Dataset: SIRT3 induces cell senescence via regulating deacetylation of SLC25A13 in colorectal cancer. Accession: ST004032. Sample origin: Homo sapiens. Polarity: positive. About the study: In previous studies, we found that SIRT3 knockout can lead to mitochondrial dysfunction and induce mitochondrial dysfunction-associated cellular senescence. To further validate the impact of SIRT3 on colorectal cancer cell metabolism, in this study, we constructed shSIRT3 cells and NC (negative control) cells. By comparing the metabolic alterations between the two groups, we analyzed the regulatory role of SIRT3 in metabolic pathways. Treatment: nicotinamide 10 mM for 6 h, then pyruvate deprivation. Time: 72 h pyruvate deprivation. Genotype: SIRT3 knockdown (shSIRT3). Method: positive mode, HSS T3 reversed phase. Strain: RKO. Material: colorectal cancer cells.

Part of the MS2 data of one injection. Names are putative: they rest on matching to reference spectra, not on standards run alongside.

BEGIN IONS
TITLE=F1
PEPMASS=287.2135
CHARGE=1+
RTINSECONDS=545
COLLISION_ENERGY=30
61.0112 5 C2H5S+
78.0375 3
81.0702 5 C6H9+
95.0856 6 C7H11+
210.1843 100 C13H24NO+ (loss of C2H7NS)
211.1877 11
227.2108 4 C13H27N2O+ (loss of C2H4S)
270.1873 34 C15H28NOS+ (loss of NH3)
271.1903 4
287.2133 93 C15H31N2OS+ precursor
END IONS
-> The ion is C15H31N2OS+.

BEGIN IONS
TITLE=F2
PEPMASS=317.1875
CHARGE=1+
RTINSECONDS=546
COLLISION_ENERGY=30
76.0219 4 C2H6NS+
81.0702 5 C6H9+
87.0265 3
93.0699 4 C7H9+
95.0855 4 C7H11+
97.0108 10 C5H5S+
132.0109 4 C4H6NO2S+
135.1163 3
137.0414 6 C8H9S+
149.1319 4 C11H17+
159.1162 4 C12H15+
177.1267 6 C12H17O+
196.1687 84 C12H22NO+
197.1721 8
211.1140 7 C12H19OS+
226.1612 3
228.1407 4 C12H22NOS+ (loss of C3H7NO2)
237.1296 15 C14H21OS+ (loss of CH8N2O2)
254.1560 39 C14H24NOS+ (loss of CH5NO2)
255.1607 5
271.1825 11 C14H27N2OS+ (loss of CH2O2)
272.1661 21
273.1702 3
300.1613 28 C15H26NO3S+ (loss of NH3)
301.1647 4
317.1876 100 C15H29N2O3S+ precursor
END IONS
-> Ion C15H29N2O3S+, likely [M+H]+ of C15H28N2O3S; structure open. Likely class: Carboxylic acids and derivatives.

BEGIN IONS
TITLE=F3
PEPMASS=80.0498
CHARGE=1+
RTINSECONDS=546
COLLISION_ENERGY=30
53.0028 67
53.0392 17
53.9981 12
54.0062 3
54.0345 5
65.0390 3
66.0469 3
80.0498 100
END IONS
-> No annotation.

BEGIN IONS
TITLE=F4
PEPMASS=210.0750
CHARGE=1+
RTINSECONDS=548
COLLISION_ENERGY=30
164.0697 10 C9H10NO2+ (loss of CH2O2)
192.0646 100 C10H10NO3+ (loss of H2O)
193.0682 8
210.0748 16 C10H12NO4+ precursor
END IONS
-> Ion C10H12NO4+, likely [M+H]+ of C10H11NO4; structure open.

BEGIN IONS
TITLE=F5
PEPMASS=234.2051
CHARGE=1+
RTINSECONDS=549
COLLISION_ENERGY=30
56.0501 3 C3H6N+
57.0705 2 C4H9+
58.0657 4 C3H8N+
71.0860 2 C5H11+
74.0604 5 C3H8NO+
86.0602 1
88.0758 2 C4H10NO+
114.0548 5
118.0860 2 C5H12NO2+
122.0808 6 C4H12NO3+
186.1844 28 C11H24NO+ (loss of CH4O2)
187.1880 2
193.9289 1
211.9396 2
216.1955 1
217.1946 1
234.2053 100 C12H28NO3+ precursor
END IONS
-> The ion is C12H28NO3+. Likely class: Organonitrogen compounds.

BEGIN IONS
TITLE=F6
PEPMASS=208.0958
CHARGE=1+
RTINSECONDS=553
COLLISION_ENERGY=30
120.0805 100 C8H10N+ phenylalanine immonium
121.0839 6
149.0591 4 C9H9O2+ (loss of C2H5NO)
162.0906 18 C10H12NO+ (loss of CH2O2)
166.0856 33 C9H12NO2+ (loss of C2H2O)
END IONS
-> N-acetylphenylalanine, C11H13NO3, [M+H]+, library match (level 2). SMILES CC(=O)NC(Cc1ccccc1)C(=O)O. Compound class: Organic acids and derivatives > Carboxylic acids and derivatives.

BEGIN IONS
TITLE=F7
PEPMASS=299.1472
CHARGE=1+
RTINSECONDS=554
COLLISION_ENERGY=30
55.0548 6 C4H7+
57.0340 8 C3H5O+
57.0704 4
61.0290 7 C2H5O2+
67.0547 3
69.0339 79 C4H5O+
71.0495 6 C4H7O+
81.0337 3
81.0701 8 C6H9+
83.0494 24 C5H7O+
85.0287 22 C4H5O2+
87.0442 9 C4H7O2+
95.0854 4 C7H11+
97.1013 4
99.0440 4
103.0388 10 C4H7O3+
107.0854 40 C8H11+
111.0439 26 C6H7O2+
119.0852 8 C9H11+
123.1164 5 C9H15+
129.0542 46 C6H9O3+
135.0799 100 C9H11O+
136.0831 8
147.0645 21 C6H11O4+
165.0748 14 C6H13O5+
237.0745 5 C12H13O5+ (loss of C3H10O)
END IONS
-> Ion C15H23O6+, likely [M+H]+ of C15H22O6; structure open.
Candidates for C15H22O6 [M+H]+, with the chance of each: Cc1ccc(C2OCC(O)C(C(O)C(O)CO)O2)cc1C 0.14; Cc1ccc(C2OC(CO)C(O)C(C(O)CO)O2)cc1C 0.11; Cc1ccc(C2OCC(O)C(C(O)C(O)CO)O2)c(C)c1 0.05; other 0.70

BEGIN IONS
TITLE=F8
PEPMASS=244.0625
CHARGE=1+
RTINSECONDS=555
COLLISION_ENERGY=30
61.0112 8 C2H5S+
94.0287 3
112.0391 3
150.0544 100 C8H8NO2+ (loss of C2H6O2S)
151.0580 7
152.0701 4 C8H10NO2+ (loss of C2H4O2S)
196.0596 33 C9H10NO4+ (loss of CH4S)
197.0630 3
END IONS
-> Ion C10H14NO4S+, likely [M+H]+ of C10H13NO4S; structure open. Likely class: Carboxylic acids and derivatives.
Candidates for C10H13NO4S [M+H]+, with the chance of each: CSCCC(C(=O)O)N1C(=O)C=C(C)C1=O 0.31; 2-(furan-2-carbonylamino)-4-methylsulfanylbutanoic acid, CSCCC(NC(=O)c1ccco1)C(=O)O 0.08; other 0.61

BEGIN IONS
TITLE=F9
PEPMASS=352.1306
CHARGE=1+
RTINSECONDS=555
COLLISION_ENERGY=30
70.0656 5 C4H8N+
91.0542 5 C7H7+
114.0371 13 C5H8NS+
116.0703 6 C5H10NO2+
120.0806 4 C8H10N+
123.1166 3
148.0750 4 C9H10NO+
160.0420 100 C6H10NO2S+
161.0458 4
176.0698 24 C10H10NO2+
193.0959 4
217.0632 21
220.0418 11 C11H10NO2S+
335.1046 13 C16H19N2O4S+ (loss of NH3)
END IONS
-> The ion is C16H22N3O4S+. Likely class: Peptidomimetics.

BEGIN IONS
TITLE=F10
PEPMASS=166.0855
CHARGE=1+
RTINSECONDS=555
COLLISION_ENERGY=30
84.9599 9
108.0443 3
120.0805 100 C8H10N+ (loss of CH2O2)
121.0839 5
131.0486 3
138.0907 4
142.9663 16
166.0853 33 C9H12NO2+ precursor
END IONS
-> The ion is C9H12NO2+. Likely class: Carboxylic acids and derivatives. Possibly formed in the source.

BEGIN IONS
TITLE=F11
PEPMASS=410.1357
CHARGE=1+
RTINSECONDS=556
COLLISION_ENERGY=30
70.0656 4
91.0543 4 C7H7+
114.0370 13 C5H8NS+
116.0704 4
120.0805 8 C8H10N+
133.0602 4
136.0612 4
148.0749 8 C9H10NO+
160.0420 100 C6H10NO2S+
161.0456 4
176.0698 45 C10H10NO2+
177.0733 4
217.0631 16
220.0417 7 C11H10NO2S+
251.1013 7 C12H15N2O4+
335.1041 7
END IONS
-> Ion C18H24N3O6S+, likely [M+H]+ of C18H23N3O6S; structure open. Likely class: Carboxylic acids and derivatives.
Candidates for C18H23N3O6S [M+H]+, with the chance of each: CC1(C)SC(C(NC(=O)Cc2ccccc2)C(=O)NCC(=O)O)NC1C(=O)O (in silico) 0.22; other 0.78

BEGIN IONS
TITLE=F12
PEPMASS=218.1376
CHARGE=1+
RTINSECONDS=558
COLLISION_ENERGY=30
57.0341 32 C3H5O+
75.0445 44 C3H7O2+
83.0858 20 C6H11+
93.0548 100 C3H9O3+
172.1328 5 C9H18NO2+ (loss of CH2O2)
200.1274 6 C10H18NO3+ (loss of H2O)
218.1365 6 C10H20NO4+ precursor
END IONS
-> The ion is C10H20NO4+.

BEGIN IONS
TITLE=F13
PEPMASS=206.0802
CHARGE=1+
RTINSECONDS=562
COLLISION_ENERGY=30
115.9638 26
118.0649 56 C8H8N+ (loss of C3H4O3)
119.0681 4
130.0646 54 C9H8N+ indolylmethyl (quinolinium)
131.0683 4
132.0803 13 C9H10N+ (loss of C2H2O3)
133.9742 14
144.0802 12 C10H10N+ (loss of CH2O3)
146.0593 46 C9H8NO+ (loss of C2H4O2)
147.0626 4
150.0259 3
156.9898 3
160.0750 89 C10H10NO+ (loss of CH2O2)
161.0781 8
170.0592 28 C11H8NO+ (loss of 2 H2O)
184.0003 8
188.0697 100 C11H10NO2+ (loss of H2O)
189.0732 11
206.0801 81 C11H12NO3+ precursor
END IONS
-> Indolelactic acid, C11H11NO3, [M+H]+, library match (level 2). SMILES O=C(O)C(O)Cc1c[nH]c2ccccc12. (Indoles and derivatives)

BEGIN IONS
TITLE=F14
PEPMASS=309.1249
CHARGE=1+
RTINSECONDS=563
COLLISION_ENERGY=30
59.0610 8 C2H7N2+
91.0544 7 C7H7+
100.0393 12 C4H6NO2+
128.0524 55 C6H10NS+
136.0751 14 C8H10NO+
146.0627 7 C6H12NOS+
174.0576 100 C7H12NO2S+
175.0610 5
177.1014 14 C10H13N2O+
263.1199 17 C14H19N2OS+ (loss of CH2O2)
309.1251 71 C15H21N2O3S+ precursor
END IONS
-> The ion is C15H21N2O3S+. Likely class: Carboxylic acids and derivatives.

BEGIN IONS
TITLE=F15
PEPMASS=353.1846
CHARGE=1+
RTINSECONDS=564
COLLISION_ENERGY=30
59.0609 9 C2H7N2+
87.0265 4
91.0544 10 C7H7+
100.0393 12 C4H6NO2+
114.0370 11 C5H8NS+
128.0524 57 C6H10NS+
136.0751 15 C8H10NO+
146.0628 8 C6H12NOS+
160.0420 100 C6H10NO2S+
161.0455 5
174.0576 99 C7H12NO2S+
175.0611 6
177.1014 13 C10H13N2O+
217.0632 15 C8H13N2O3S+
220.0417 4
263.1199 17
275.2079 9
309.1250 63 C13H22N2NaO3S+ (loss of C3H8)
310.1280 10
335.1042 5
353.1834 4 C16H30N2NaO3S+ precursor
END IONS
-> The ion is C16H30N2NaO3S+. Likely class: Carboxylic acids and derivatives. This ion alone may not settle the call.

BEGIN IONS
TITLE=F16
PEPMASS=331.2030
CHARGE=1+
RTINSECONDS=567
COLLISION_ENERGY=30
76.0217 3
81.0702 5 C6H9+
95.0856 5 C7H11+
97.0107 11 C5H5S+
107.0852 3
132.0108 5 C4H6NO2S+
137.0405 4
173.1320 4
191.1421 3
210.1842 100 C13H24NO+
211.1875 12
225.1297 6 C13H21OS+
251.1449 14
253.1297 3
268.1714 34
269.1763 6
285.1985 7 C15H29N2OS+ (loss of CH2O2)
286.1814 21
287.1856 3
314.1766 29
315.1795 4
331.2032 85 C16H31N2O3S+ precursor
END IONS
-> The ion is C16H31N2O3S+. Likely class: Carboxylic acids and derivatives.

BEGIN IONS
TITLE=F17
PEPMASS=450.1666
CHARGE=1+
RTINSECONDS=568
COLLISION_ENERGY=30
70.0656 14 C4H8N+
116.0704 100 C5H10NO2+
117.0738 3
160.0419 18 C6H10NO2S+
176.0697 7 C10H10NO2+
217.0629 3
291.1321 6
END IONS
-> Ion C21H28N3O6S+, likely [M+H]+ of C21H27N3O6S; structure open. Likely class: Carboxylic acids and derivatives.
Candidates for C21H27N3O6S [M+H]+, with the chance of each: CC1(C)SC(C(NC(=O)Cc2ccccc2)C(=O)N2CCCC2C(=O)O)NC1C(=O)O (in silico) 0.23; other 0.77

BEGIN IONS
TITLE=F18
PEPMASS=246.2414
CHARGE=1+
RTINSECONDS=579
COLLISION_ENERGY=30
57.0705 1 C4H9+
70.0656 2
71.0859 1 C5H11+
88.0759 5
102.0913 1
106.0862 5
228.2311 5 C14H30NO+ (loss of H2O)
229.2342 1
246.2415 100 C14H32NO2+ precursor
END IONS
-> The ion is C14H32NO2+.

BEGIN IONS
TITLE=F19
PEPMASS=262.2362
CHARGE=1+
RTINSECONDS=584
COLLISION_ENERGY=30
56.0501 3 C3H6N+
57.0705 2 C4H9+
58.0657 3 C3H8N+
71.0859 1 C5H11+
74.0604 6 C3H8NO+
85.1015 1
86.0603 1 C4H8NO+
88.0759 3 C4H10NO+
118.0859 3 C5H12NO2+
122.0809 7 C4H12NO3+
214.2155 27 C13H28NO+ (loss of CH4O2)
215.2190 3
244.2258 2 C14H30NO2+ (loss of H2O)
262.2364 100 C14H32NO3+ precursor
END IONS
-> The ion is C14H32NO3+.

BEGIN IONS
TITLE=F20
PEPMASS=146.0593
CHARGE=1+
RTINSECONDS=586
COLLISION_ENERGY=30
79.0546 8 C6H7+ (loss of C3HNO)
91.0542 5 C7H7+ (loss of C2HNO)
106.0650 5
118.0649 100 C8H8N+ (loss of CO)
119.0681 7
123.9643 4
132.0679 8
146.0595 38 C9H8NO+ precursor
END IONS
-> The ion is C9H8NO+.

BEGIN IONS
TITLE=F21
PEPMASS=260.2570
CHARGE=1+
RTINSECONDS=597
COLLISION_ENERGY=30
57.0705 2 C4H9+
58.0658 1
70.0656 2
71.0858 1 C5H11+
88.0759 5
102.0913 1
106.0862 4
123.1161 1 C9H15+
141.0692 1
152.9996 1
169.0639 1
197.0583 1
242.2465 4 C15H32NO+ (loss of H2O)
243.2505 1
260.2572 100 C15H34NO2+ precursor
END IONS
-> The ion is C15H34NO2+. Likely class: Fatty Acyls.

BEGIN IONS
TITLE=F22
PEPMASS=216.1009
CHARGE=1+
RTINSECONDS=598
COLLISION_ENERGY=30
91.0544 41 C7H7+
92.0576 2
98.0601 1
111.0437 1
112.0392 5 C5H6NO2+
117.0696 7 C9H9+ (loss of C4H5NO2)
129.0695 4 C10H9+ (loss of C3H5NO2)
132.0802 2 C9H10N+ (loss of C4H4O2)
138.0543 5 C7H8NO2+ (loss of C6H6)
143.0845 3 C11H11+ (loss of C2H3NO2)
144.0799 1
151.9390 2
155.0714 5
156.0801 15 C11H10N+ (loss of C2H4O2)
170.0805 2
170.0958 7 C12H12N+ (loss of CH2O2)
172.0746 6 C11H10NO+ (loss of C2H4O)
173.0826 13 C11H11NO+•
174.0906 12 C11H12NO+ (loss of C2H2O)
180.0802 2
188.1062 2 C12H14NO+ (loss of CO)
198.0904 11 C13H12NO+ (loss of H2O)
216.1011 100 C13H14NO2+ precursor
END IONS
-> The ion is C13H14NO2+.
